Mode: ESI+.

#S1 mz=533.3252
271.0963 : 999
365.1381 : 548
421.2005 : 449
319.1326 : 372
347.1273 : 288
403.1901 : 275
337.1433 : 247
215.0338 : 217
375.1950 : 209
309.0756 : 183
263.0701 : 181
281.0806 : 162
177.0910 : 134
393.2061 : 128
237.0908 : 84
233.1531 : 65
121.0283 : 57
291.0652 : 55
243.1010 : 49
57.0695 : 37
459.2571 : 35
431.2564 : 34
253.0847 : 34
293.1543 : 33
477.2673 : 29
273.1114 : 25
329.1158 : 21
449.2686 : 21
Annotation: Precursor ion composition C34H45O5+; no structure assigned. Elutes at 1313 s.
Peak formulas, by exact mass: 121.0283 C7H5O2+; 177.0910 C11H13O2+; 215.0338 C12H7O4+; 233.1531 C15H21O2+; 237.0908 C16H13O2+; 243.1010 C15H15O3+; 263.0701 C17H11O3+; 271.0963 C16H15O4+; 281.0806 C17H13O4+; 291.0652 C18H11O4+; 309.0756 C18H13O5+; 319.1326 C21H19O3+; 337.1433 C21H21O4+; 347.1273 C22H19O4+; 365.1381 C22H21O5+; 375.1950 C25H27O3+; 393.2061 C25H29O4+; 403.1901 C26H27O4+; 421.2005 C26H29O5+

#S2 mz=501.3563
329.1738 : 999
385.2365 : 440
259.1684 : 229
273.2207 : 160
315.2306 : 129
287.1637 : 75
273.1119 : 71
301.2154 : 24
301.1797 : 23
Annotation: Tentative composition C31H49O5+. Elutes at 1317 s.
Peak formulas, by exact mass: 259.1684 C17H23O2+; 273.1119 C16H17O4+; 273.2207 C19H29O+; 287.1637 C18H23O3+; 315.2306 C21H31O2+; 329.1738 C20H25O4+; 385.2365 C24H33O4+

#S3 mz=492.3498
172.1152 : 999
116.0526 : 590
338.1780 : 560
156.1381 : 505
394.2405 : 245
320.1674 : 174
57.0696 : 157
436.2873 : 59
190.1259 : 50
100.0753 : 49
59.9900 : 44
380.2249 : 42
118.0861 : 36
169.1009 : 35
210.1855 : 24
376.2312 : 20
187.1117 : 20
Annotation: The ion is C29H50NO3S+. Elutes at 1333 s.
Peak formulas, by exact mass: 57.0696 C4H9+; 59.9900 CH2NS+; 100.0753 C5H10NO+; 116.0526 C5H10NS+; 156.1381 C9H18NO+; 172.1152 C9H18NS+; 190.1259 C9H20NOS+; 320.1674 C18H26NO2S+; 338.1780 C18H28NO3S+; 380.2249 C21H34NO3S+; 394.2405 C22H36NO3S+; 436.2873 C25H42NO3S+

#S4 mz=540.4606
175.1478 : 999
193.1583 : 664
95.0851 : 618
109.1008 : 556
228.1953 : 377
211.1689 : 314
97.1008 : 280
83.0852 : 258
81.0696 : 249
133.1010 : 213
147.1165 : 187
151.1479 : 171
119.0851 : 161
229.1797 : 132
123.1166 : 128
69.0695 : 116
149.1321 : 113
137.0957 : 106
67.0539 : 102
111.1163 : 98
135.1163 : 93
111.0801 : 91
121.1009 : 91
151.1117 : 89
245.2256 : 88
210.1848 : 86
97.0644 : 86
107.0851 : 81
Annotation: Tentative composition C32H62NO5+. Elutes at 1342 s.
Peak formulas, by exact mass: 67.0539 C5H7+; 69.0695 C5H9+; 81.0696 C6H9+; 83.0852 C6H11+; 95.0851 C7H11+; 97.0644 C6H9O+; 97.1008 C7H13+; 107.0851 C8H11+; 109.1008 C8H13+; 111.0801 C7H11O+; 111.1163 C8H15+; 119.0851 C9H11+; 121.1009 C9H13+; 123.1166 C9H15+; 133.1010 C10H13+; 135.1163 C10H15+; 137.0957 C9H13O+; 147.1165 C11H15+; 149.1321 C11H17+; 151.1117 C10H15O+; 151.1479 C11H19+; 175.1478 C13H19+; 193.1583 C13H21O+; 210.1848 C13H24NO+; 211.1689 C13H23O2+; 228.1953 C13H26NO2+; 229.1797 C13H25O3+; 245.2256 C18H29+

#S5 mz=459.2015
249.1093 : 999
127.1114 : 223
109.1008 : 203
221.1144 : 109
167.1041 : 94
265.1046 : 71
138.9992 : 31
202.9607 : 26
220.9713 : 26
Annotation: C20H36NaO8S+; most likely C20H36O8S as [M+Na]+. No structure assigned. Elutes at 1354 s.
Peak formulas, by exact mass: 109.1008 C8H13+; 127.1114 C8H15O+; 167.1041 C8H16NaO2+; 221.1144 C11H18NaO3+; 249.1093 C12H18NaO4+; 265.1046 C12H18NaO5+

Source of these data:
Acquired on: Q Exactive
Run details: run type: blank
Study: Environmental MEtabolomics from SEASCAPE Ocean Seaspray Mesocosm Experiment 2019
